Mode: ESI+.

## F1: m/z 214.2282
100.112 100% = C6H14N+ | 72.081 34% = C4H10N+ | 214.228 26% = precursor | 84.960 20% | 169.170 17% = C10H21N2+ (loss of C2H7N) | 98.097 16% = C6H12N+ | 143.155 14% = C8H19N2+ (loss of C4H9N) | 192.979 11% | 158.928 10% | 126.128 9% = C8H16N+ (loss of C4H12N2) | 204.934 9% | 121.029 7% | 88.076 7% | 70.066 7% = C4H8N+ | 181.086 7% | 121.102 6% | 210.961 5% | 94.039 5% | 198.889 5% | 65.082 5% | 74.073 5% | 58.967 4%
Annotation: C12H28N3+; most likely C12H27N3 as [M+H]+. No structure assigned. Likely class: Organonitrogen compounds. RT = 0.0 min

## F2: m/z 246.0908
143.028 100% = C5H7N2OS+ | 202.102 79% = C8H16N3OS+ (loss of CO2) | 125.017 42% = C5H5N2S+ | 60.081 39% = C3H10N+ | 246.091 34% = precursor | 67.042 16% | 184.091 8% = C8H14N3S+ (loss of CH2O3) | 203.105 7% | 84.081 6% = C5H10N+ | 144.031 5% | 112.051 4% = C4H6N3O+ | 132.077 3% | 191.046 3% | 113.054 3%
Annotation: C9H16N3O3S+; most likely C9H16N3O3S as [M]+. No structure assigned. RT = 0.7 min

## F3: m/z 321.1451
303.135 100% = C16H19N2O4+ (loss of H2O) | 171.092 23% = C11H11N2+ | 130.066 16% = C9H8N+ | 304.138 15% | 144.081 10% = C10H10N+ | 239.990 8% | 308.795 8% | 249.733 7% | 111.017 7% | 182.131 7% | 95.051 7% | 244.307 7% | 270.944 7% | 266.087 7% | 164.872 7% | 93.074 6%
Annotation: Ion formula C16H21N2O5+; adduct and structure open. RT = 2.6 min

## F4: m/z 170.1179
97.101 100% = C7H13+ (loss of C2H3NO2) | 125.097 97% = C8H13O+ (loss of CH3NO) | 107.086 96% = C8H11+ (loss of CH5NO2) | 83.086 62% = C6H11+ (loss of C3H5NO2) | 170.118 58% = precursor | 100.112 49% = C6H14N+ (loss of C3H2O2) | 124.113 43% = C8H14N+ (loss of CH2O2) | 135.081 41% = C9H11O+ (loss of H2O + NH3) | 55.055 41% = C4H7+ | 111.081 34% = C7H11O+ (loss of C2H5NO) | 79.055 34% = C6H7+ (loss of C3H9NO2) | 142.123 31% | 93.070 29% = C7H9+ (loss of C2H7NO2) | 153.091 29% = C9H13O2+ (loss of NH3) | 67.055 23% = C5H7+ | 142.147 21% | 81.070 17% = C6H9+ (loss of C3H7NO2) | 88.953 15% | 109.101 14% | 152.107 14% = C9H14NO+ (loss of H2O) | 108.089 12% | 109.065 12% = C7H9O+ (loss of C2H7NO) | 69.034 12% = C4H5O+ | 86.060 11% | 69.070 11% = C5H9+ | 98.105 10% | 111.044 8% | 57.070 8% | 71.050 7% | 126.100 7% | 89.071 7% | 72.045 6% = C3H6NO+ (loss of C6H10O) | 100.076 6% | 84.089 6% | 110.069 6% | 97.065 5%
Annotation: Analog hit: Azelaic acid | O=C(O)CCCCCCCC(=O)O | [M+H-H2O]+ | delta -0.9840 | +HN -O. Ion formula C9H16NO2+. The link is tentative. RT = 3.5 min

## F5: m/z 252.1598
252.160 100% = precursor | 59.050 87% = C3H7O+ | 234.149 61% = C14H20NO2+ (loss of H2O) | 206.154 40% = C13H20NO+ (loss of CH2O2) | 91.891 15% | 57.034 10% = C3H5O+ | 60.053 10% | 123.081 9% = C8H11O+ | 235.134 9% = C14H19O3+ (loss of NH3) | 133.102 7% = C10H13+ | 245.942 7% | 223.740 7% | 99.101 6% | 106.922 6% | 101.038 6% = C8H5+
Annotation: Ion formula C14H22NO3+; adduct and structure open. RT = 3.7 min

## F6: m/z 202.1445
184.134 100% = C10H18NO2+ (loss of H2O) | 167.107 58% = C10H15O2+ (loss of H2O + NH3) | 121.102 47% = C9H13+ (loss of CH7NO3) | 139.112 29% = C9H15O+ (loss of CH5NO2) | 149.096 20% = C10H13O+ (loss of 2 H2O + NH3) | 81.070 19% = C6H9+ | 138.128 17% = C9H16N+ (loss of CH2O2 + H2O) | 109.065 16% = C7H9O+ (loss of C3H11NO2) | 107.086 14% = C8H11+ (loss of C2H9NO3) | 125.097 13% = C8H13O+ (loss of C2H7NO2) | 97.101 12% = C7H13+ | 156.139 12% = C9H18NO+ (loss of CH2O2) | 128.144 10% = C8H18N+ (loss of C2H2O3) | 185.118 9% = C10H17O3+ (loss of NH3) | 67.055 9% = C5H7+ | 93.070 9% = C7H9+ | 71.050 7% = C4H7O+ | 95.086 6% = C7H11+ | 143.071 6% = C7H11O3+ (loss of C3H9N) | 169.086 6% | 91.890 6% | 127.075 6% = C7H11O2+ (loss of C3H9NO) | 85.029 5% = C4H5O2+ | 79.055 5% = C6H7+ | 123.081 5% = C8H11O+ (loss of C2H9NO2) | 122.105 5% | 91.893 5% | 111.044 5% = C6H7O2+ (loss of C4H13NO) | 166.123 5% = C10H16NO+ (loss of 2 H2O) | 188.836 4% | 86.097 4% = C5H12N+ | 56.923 3% | 55.055 3%
Annotation: Ion formula C10H20NO3+; adduct and structure open. RT = 3.8 min

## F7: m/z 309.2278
59.050 100% = C3H7O+ | 117.091 17% = C6H13O2+ | 263.081 10% | 123.081 9% = C8H11O+ | 57.034 9% = C3H5O+ | 194.826 8% | 227.060 8% | 65.927 7% | 73.065 7% = C4H9O+ | 235.132 7% | 84.957 6% | 123.092 6% | 59.085 5% = C4H11+
Annotation: C15H33O6+; most likely C15H32O6 as [M+H]+. No structure assigned. Likely class: Organooxygen compounds. RT = 4.0 min.
Structure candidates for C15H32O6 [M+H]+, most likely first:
- PPG (5), CC(O)COC(C)COC(C)COC(C)COC(C)CO 0.28
- CC(O)COCC(C)OC(C)COCC(C)OC(C)CO 0.08
- CC(O)COC(C)COCC(C)OCC(C)OCC(C)O 0.04
- OCCCOCCCOCCCOCCCOCCCO 0.03
- something else 0.57

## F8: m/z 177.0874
102.055 100% = C4H8NO2+ (loss of C2H5NO2) | 56.050 27% = C3H6N+ | 119.049 26% | 58.066 11% = C3H8N+ | 177.088 7% = precursor | 91.054 7% | 131.082 6% = C5H11N2O2+ (loss of CH2O2) | 88.022 6% | 159.076 4% | 103.059 3%
Annotation: Ion formula C6H13N2O4+; adduct and structure open. This ion alone may not settle the call. RT = 4.3 min

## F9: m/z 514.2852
126.022 100% = C2H8NO3S+ | 335.238 19% = C24H31O+ | 353.248 18% = C24H33O2+ | 307.242 8% | 478.264 8% = C26H40NO5S+ (loss of 2 H2O) | 175.112 7% = C12H15O+ | 240.738 6% | 371.258 6% = C24H35O3+ | 479.875 6% | 508.828 6% | 377.333 6% | 84.042 4%
Annotation: C26H44NO7S+; most likely C26H43NO7S as [M+H]+. No structure assigned. Likely class: Steroids and steroid derivatives. RT = 4.3 min.
Structure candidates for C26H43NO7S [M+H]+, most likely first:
- CC(CCC(=O)NCCS(=O)(=O)O)C1CCC2C3C(=O)C(O)C4CC(O)CCC4(C)C3CCC12C (in silico) 0.11
- 7-oxo-taurodeoxycholate, CC(CCC(=O)NCCS(=O)(=O)O)C1CCC2C3C(=O)CC4CC(O)CCC4(C)C3CC(O)C12C 0.06
- something else 0.83

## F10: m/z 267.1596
169.086 100% = C9H13O3+ (loss of C6H10O) | 123.081 92% = C8H11O+ | 109.065 90% = C7H9O+ | 121.102 35% = C9H13+ | 163.112 25% = C11H15O+ | 184.100 20% | 267.159 18% = precursor | 111.044 14% = C6H7O2+ | 119.086 14% = C9H11+ | 135.081 14% = C9H11O+ | 143.107 14% = C8H15O2+ | 185.108 12% | 170.090 11% | 185.133 10% = C14H17+ (loss of CH6O4) | 81.070 10% = C6H9+ | 203.144 10% = C14H19O+ (loss of CH2O2 + H2O) | 183.092 10% | 124.084 9% | 113.060 9% = C6H9O2+ | 161.133 9% = C12H17+ | 109.101 8% = C8H13+ | 211.124 8% | 141.092 8% = C8H13O2+ | 107.086 7% = C8H11+ | 125.096 6% = C8H13O+ | 91.891 6% | 101.060 6% = C5H9O2+ | 145.102 5% = C11H13+ | 157.102 5% = C12H13+ | 85.065 5% = C5H9O+ | 170.110 5% | 110.068 5% | 137.097 5% = C9H13O+ | 133.102 5% = C10H13+ | 191.108 5% = C12H15O2+ (loss of C3H8O2) | 115.076 5% = C6H11O2+
Annotation: Ion formula C15H23O4+; adduct and structure open. RT = 4.7 min

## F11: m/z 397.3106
159.117 100% = C12H15+ | 397.311 90% = precursor | 81.070 63% = C6H9+ | 145.102 47% = C11H13+ | 161.133 44% = C12H17+ | 133.102 42% = C10H13+ | 147.117 42% = C11H15+ | 95.086 41% = C7H11+ | 121.102 34% = C9H13+ | 107.086 34% = C8H11+ | 119.086 31% = C9H11+ | 105.070 31% = C8H9+ | 173.133 29% = C13H17+ | 109.102 24% = C8H13+ | 199.149 24% = C15H19+ | 97.102 22% = C7H13+ | 93.070 21% = C7H9+ | 187.149 19% = C14H19+ | 213.165 18% = C16H21+ | 131.086 18% = C10H11+ | 135.118 16% = C10H15+ | 249.186 16% = C16H25O2+ | 175.149 15% = C13H19+ | 83.086 15% = C6H11+ | 133.087 14% | 255.211 14% = C19H27+ | 67.055 14% = C5H7+ | 160.120 14% | 185.133 12% = C14H17+ | 117.070 12% = C9H9+ | 91.892 12% | 241.196 12% = C18H25+ | 146.105 12% | 239.150 12% | 157.102 12% = C12H13+ | 89.060 11%
Annotation: Ion formula C27H41O2+; adduct and structure open. Likely class: Steroids and steroid derivatives. RT = 6.3 min

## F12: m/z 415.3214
119.086 100% = C9H11+ | 159.117 46% = C12H15+ | 397.310 35% = C27H41O2+ (loss of H2O) | 161.133 17% = C12H17+ | 173.133 17% = C13H17+ | 145.101 15% = C11H13+ | 95.086 15% = C7H11+ | 147.117 14% = C11H15+ | 81.070 13% | 107.086 12% = C8H11+ | 90.977 12% | 105.070 12% = C8H9+ | 177.128 11% = C12H17O+ | 398.314 10% | 109.102 10% = C8H13+ | 131.086 9% = C10H11+ | 120.089 9% | 97.101 7% | 133.102 7% = C10H13+ | 213.165 7% = C16H21+ | 175.149 7% = C13H19+ | 199.149 7% = C15H19+ | 355.264 6% = C24H35O2+ (loss of C3H8O) | 121.101 6% = C9H13+ | 415.322 6% = precursor | 135.081 6% | 249.186 5% = C16H25O2+ | 135.117 5% = C10H15+ | 160.120 5% | 187.149 5% = C14H19+ | 117.070 5% | 171.117 5% = C13H15+ | 149.133 4% = C11H17+ | 157.101 4% = C12H13+ | 129.055 4% | 93.070 4%
Annotation: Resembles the [M+H-2H2O]+ spectrum of 1beta,3alpha,7alpha-Trihydroxy-5beta-cholan-24-oic Acid (CC(CCC(=O)O)C1CCC2C3C(O)CC4CC(O)CC(O)C4(C)C3CCC12C, m/z 373.2737); the precursor differs by +C3H6. That gives C27H43O3+. Treat the relationship as a lead only. RT = 6.3 min

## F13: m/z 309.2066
291.196 100% = C18H27O3+ (loss of H2O) | 165.091 91% = C10H13O2+ | 90.977 58% | 67.055 34% = C5H7+ | 107.086 33% = C8H11+ | 171.102 32% = C9H15O3+ | 109.101 30% = C8H13+ | 71.086 28% = C5H11+ | 151.097 25% = C6H15O4+ | 69.070 24% = C5H9+ | 83.086 24% = C6H11+ | 245.190 20% = C17H25O+ (loss of CH2O2 + H2O) | 135.081 17% = C9H11O+ | 292.199 17% | 60.045 17% | 89.060 17% | 57.070 17% = C4H9+ | 166.095 17% | 193.123 16% = C12H17O2+ | 151.112 15% = C10H15O+ | 93.070 14% = C7H9+ | 81.070 14% = C6H9+ | 97.101 14% = C7H13+ | 85.101 14% = C6H13+ | 106.951 13% | 182.960 13% | 193.976 13% | 99.081 12% = C6H11O+ | 153.091 11% = C9H13O2+ | 95.086 11% = C7H11+ | 125.096 11% = C8H13O+ | 123.081 11% = C8H11O+ | 111.117 11% = C8H15+ | 177.128 10% = C12H17O+ | 55.055 10% = C4H7+ | 80.948 9%
Annotation: C18H29O4+; most likely C18H28O4 as [M+H]+. No structure assigned. RT = 6.3 min

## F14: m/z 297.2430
109.102 100% = C8H13+ | 116.053 90% | 279.232 55% = C18H31O2+ (loss of H2O) | 80.948 43% | 95.086 42% = C7H11+ | 90.977 41% | 137.097 40% = C9H13O+ | 88.022 35% | 149.133 32% = C11H17+ | 184.889 32% | 123.117 31% = C9H15+ | 121.102 27% = C9H13+ | 69.070 26% = C5H9+ | 148.025 25% | 81.070 22% = C6H9+ | 82.945 21% | 83.086 20% = C6H11+ | 107.086 20% = C8H11+ | 100.076 19% | 165.164 17% = C12H21+ | 261.223 15% = C18H29O+ (loss of 2 H2O) | 137.133 14% = C10H17+ | 111.081 14% = C7H11O+ | 119.086 14% = C9H11+ | 173.133 13% | 151.148 13% = C11H19+ | 233.227 13% = C17H29+ (loss of CH2O2 + H2O) | 243.211 12% = C18H27+ (loss of 3 H2O) | 203.180 11% = C15H23+ (loss of C3H10O3) | 97.065 11% = C6H9O+ | 60.045 11% | 258.243 10% | 113.060 9% = C6H9O2+ | 87.044 9% = C4H7O2+ | 111.117 9% = C8H15+ | 91.891 9%
Annotation: Ion formula C18H33O3+; adduct and structure open. RT = 6.5 min

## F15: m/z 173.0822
92.037 100% = C5H4N2+• | 133.064 81% = C7H7N3+• | 65.026 21% = C4H3N+• | 100.112 19% | 111.056 16% | 132.056 14% = C7H6N3+ (loss of C2H3N) | 173.083 13% = precursor | 147.079 12% = C8H9N3+• | 106.053 11% = C6H6N2+• | 128.144 10% | 134.072 8% = C7H8N3+ (loss of C2HN) | 68.037 5% | 91.029 4% = C5H3N2+ (loss of C4H6N2) | 87.055 4% | 96.032 4% | 94.053 4% | 93.045 3% | 110.048 3%
Annotation: Ion formula C9H9N4+; adduct and structure open. Possibly formed in the source. RT = 7.8 min

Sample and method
Source: Rattus norvegicus
Acquired on: Q Exactive
Sex: female
Project: Nicotine Feeding Response Metabolomics
